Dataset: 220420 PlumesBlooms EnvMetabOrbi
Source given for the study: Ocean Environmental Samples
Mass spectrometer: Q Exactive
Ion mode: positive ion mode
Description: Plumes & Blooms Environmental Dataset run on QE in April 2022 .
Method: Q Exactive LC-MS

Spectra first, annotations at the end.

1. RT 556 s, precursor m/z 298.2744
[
pk 79.0546 9.17 "C6H7+"
pk 81.0702 18.66 "C6H9+"
pk 83.0856 6.98 "C6H11+"
pk 91.0544 6.32 "C7H7+"
pk 93.0701 11.36 "C7H9+"
pk 95.0857 22.99 "C7H11+"
pk 100.0760 6.46 "C5H10NO+ loss of C13H26O"
pk 105.0702 7.24 "C8H9+ loss of C10H27NO2"
pk 107.0856 8.44 "C8H11+ loss of C10H25NO2"
pk 109.1014 14.17 "C8H13+ loss of C10H23NO2"
pk 119.0857 13.55 "C9H11+ loss of C9H25NO2"
pk 121.1014 9.91 "C9H13+ loss of C9H23NO2"
pk 133.1014 9.03 "C10H13+ loss of C8H23NO2"
pk 135.1170 7.29 "C10H15+ loss of C8H21NO2"
pk 147.1171 5.79 "C11H15+ loss of C7H21NO2"
pk 189.1269 7.02
pk 203.1062 6.30
pk 203.1426 6.73
pk 221.1537 6.58
pk 231.1379 14.94
pk 235.1690 7.51
pk 239.2370 6.57 "C16H31O+ loss of C2H5NO"
pk 249.1490 15.86
pk 250.2532 12.60 "C17H32N+ loss of CH4O2"
pk 262.2540 6.35 "C18H32N+ loss of 2 H2O"
pk 263.1652 16.83
pk 280.2639 100.00 "C18H34NO+ loss of H2O"
pk 281.1760 15.23
]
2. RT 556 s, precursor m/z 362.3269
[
pk 83.0495 7.18 "C5H7O+"
pk 88.0758 8.74 "C4H10NO+"
pk 93.0701 7.80 "C7H9+"
pk 95.0856 16.86 "C7H11+"
pk 97.0649 16.16 "C6H9O+"
pk 97.1013 7.50 "C7H13+"
pk 107.0856 9.37 "C8H11+"
pk 109.0648 8.03 "C7H9O+"
pk 113.0962 20.97 "C7H13O+"
pk 119.0857 8.92 "C9H11+"
pk 121.1013 9.52 "C9H13+"
pk 125.0962 12.15 "C8H13O+"
pk 133.1011 8.31 "C10H13+"
pk 135.0806 8.91 "C9H11O+"
pk 145.1014 7.24 "C11H13+"
pk 155.1068 100.00 "C9H15O2+"
pk 157.1014 7.21
pk 159.1172 7.51 "C12H15+"
pk 171.1015 7.19 "C9H15O3+ loss of C11H29NO"
pk 189.1123 13.48 "C9H17O4+ loss of C11H27N"
pk 299.1645 11.35
pk 313.1436 7.77
pk 313.1804 13.94
pk 327.1596 16.09
pk 327.1964 15.19
pk 345.1697 20.17
pk 345.2070 15.62
pk 362.3273 75.78 "C20H44NO4+ (precursor)"
]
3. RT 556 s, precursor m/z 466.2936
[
pk 81.0701 3.00
pk 86.0966 20.58 "C5H12N+"
pk 93.0700 3.77
pk 95.0492 2.66
pk 95.0856 4.19 "C7H11+"
pk 104.1071 93.51 "C5H14NO+"
pk 105.0701 2.49
pk 107.0858 3.81
pk 109.0650 4.74 "C7H9O+"
pk 109.1012 4.14 "C8H13+"
pk 119.0857 3.49
pk 121.1012 3.77
pk 123.0808 3.71
pk 124.9999 5.75 "C2H6O4P+"
pk 133.1012 2.45
pk 135.0807 2.37
pk 145.1015 3.71
pk 149.0963 2.54
pk 151.1122 3.63
pk 157.1016 2.73
pk 161.0966 2.39
pk 171.1173 2.30
pk 184.0736 100.00 "C5H15NO4P+"
pk 197.1172 2.42
pk 283.2288 2.98
pk 431.2499 3.06
pk 448.2833 11.27 "C22H43NO6P+ loss of H2O"
pk 466.2948 17.40 "C22H45NO7P+ (precursor)"
]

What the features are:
1 (298.2744): Ion C18H36NO2+, likely [M+H]+ of C18H35NO2; structure open.
2 (362.3269): Composition C20H44NO4+; not identified further. Another ion of the same compound would help confirm this. Estimated probability 0.91.
3 (466.2936): Lipid: LPC 14:1 (C22H44NO7P, [M+H]+).
